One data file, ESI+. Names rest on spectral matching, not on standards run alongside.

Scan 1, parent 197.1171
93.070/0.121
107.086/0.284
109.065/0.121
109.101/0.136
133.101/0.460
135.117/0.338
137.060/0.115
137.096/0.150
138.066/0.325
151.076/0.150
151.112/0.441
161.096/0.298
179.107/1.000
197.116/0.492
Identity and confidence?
Level 3: C11H16O3 | [M+H]+ | Loliolide or isomer | CC1(C)CC(O)CC2(C)OC(=O)C=C12. (Benzofurans). It comes off at 31 s.
Annotated peaks: 197.116 = C11H17O3+ precursor; 179.107 = C11H15O2+ loss of H2O; 161.096 = C11H13O+ loss of 2 H2O; 151.112 = C10H15O+ loss of CH2O2; 151.076 = C9H11O2+ loss of C2H6O; 137.096 = C9H13O+ loss of C2H4O2; 137.060 = C8H9O2+ loss of C3H8O; 135.117 = C10H15+ loss of CH2O3; 133.101 = C10H13+ loss of CH2O2 + H2O; 109.101 = C8H13+ loss of C3H4O3; 109.065 = C7H9O+ loss of C4H8O2; 107.086 = C8H11+ loss of C3H6O3; 93.070 = C7H9+

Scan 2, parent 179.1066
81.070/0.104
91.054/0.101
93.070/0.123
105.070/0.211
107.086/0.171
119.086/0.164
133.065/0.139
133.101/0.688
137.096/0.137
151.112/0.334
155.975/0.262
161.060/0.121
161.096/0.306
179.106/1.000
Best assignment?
Ion formula C11H15O2+; adduct and structure open. Estimated probability 1.00. Possibly an in-source product of scan 1. It comes off at 33 s.
Annotated peaks: 179.106 = C11H15O2+ precursor; 161.096 = C11H13O+ loss of H2O; 151.112 = C10H15O+ loss of CO; 137.096 = C9H13O+ loss of C2H2O; 133.101 = C10H13+ loss of CH2O2; 133.065 = C9H9O+ loss of C2H6O; 119.086 = C9H11+ loss of C2H4O2; 107.086 = C8H11+ loss of C3H4O2; 105.070 = C8H9+ loss of C3H6O2; 93.070 = C7H9+ loss of C4H6O2; 91.054 = C7H7+ loss of C4H8O2; 81.070 = C6H9+ loss of C5H6O2

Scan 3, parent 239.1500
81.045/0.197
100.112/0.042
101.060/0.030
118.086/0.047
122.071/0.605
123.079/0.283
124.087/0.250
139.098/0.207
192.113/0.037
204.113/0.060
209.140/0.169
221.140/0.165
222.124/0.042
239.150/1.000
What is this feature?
Ion formula C11H19N4O2+; adduct and structure open. Likely class: Diazines. Estimated probability 0.99. It comes off at 36 s.
Annotated peaks: 239.150 = C11H19N4O2+ precursor; 222.124 = C11H16N3O2+ loss of NH3; 209.140 = C10H17N4O+ loss of CH2O; 204.113 = C11H14N3O+ loss of H2O + NH3; 192.113 = C10H14N3O+ loss of CH5NO; 139.098 = C6H11N4+; 124.087 = C6H10N3+; 123.079 = C6H9N3+•; 122.071 = C6H8N3+; 118.086 = C5H12NO2+; 101.060 = C5H9O2+; 100.112 = C6H14N+; 81.045 = C4H5N2+

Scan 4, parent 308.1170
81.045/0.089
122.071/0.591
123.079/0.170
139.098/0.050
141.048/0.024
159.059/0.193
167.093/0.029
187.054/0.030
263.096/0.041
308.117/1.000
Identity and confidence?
Ion formula C13H18N5O2S+; adduct and structure open. Estimated probability 0.91. It comes off at 39 s.
Annotated peaks: 308.117 = C13H18N5O2S+ precursor; 263.096 = C12H15N4OS+ loss of CH3NO; 187.054 = C7H11N2O2S+; 167.093 = C7H11N4O+; 159.059 = C6H11N2OS+; 141.048 = C6H9N2S+; 139.098 = C6H11N4+; 123.079 = C6H9N3+•; 122.071 = C6H8N3+; 81.045 = C4H5N2+

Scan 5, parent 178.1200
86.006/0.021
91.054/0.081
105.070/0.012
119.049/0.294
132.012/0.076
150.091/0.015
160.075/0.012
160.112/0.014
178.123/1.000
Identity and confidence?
Ion formula C11H16NO+; adduct and structure open. Estimated probability 0.92. It comes off at 40 s.
Annotated peaks: 178.123 = C11H16NO+ precursor; 160.112 = C11H14N+ loss of H2O; 150.091 = C9H12NO+ loss of C2H4; 119.049 = C8H7O+ loss of C3H9N; 105.070 = C8H9+ loss of C3H7NO; 91.054 = C7H7+ loss of C4H9NO

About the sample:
Organism: Pseudo-nitzschia delicatissima
Acquired on: Q-Exactive
Extract: filtered (DOM)
Material: culture dissolved organic matter
Dataset: Pseudonitzschia Metabolomes
Tags: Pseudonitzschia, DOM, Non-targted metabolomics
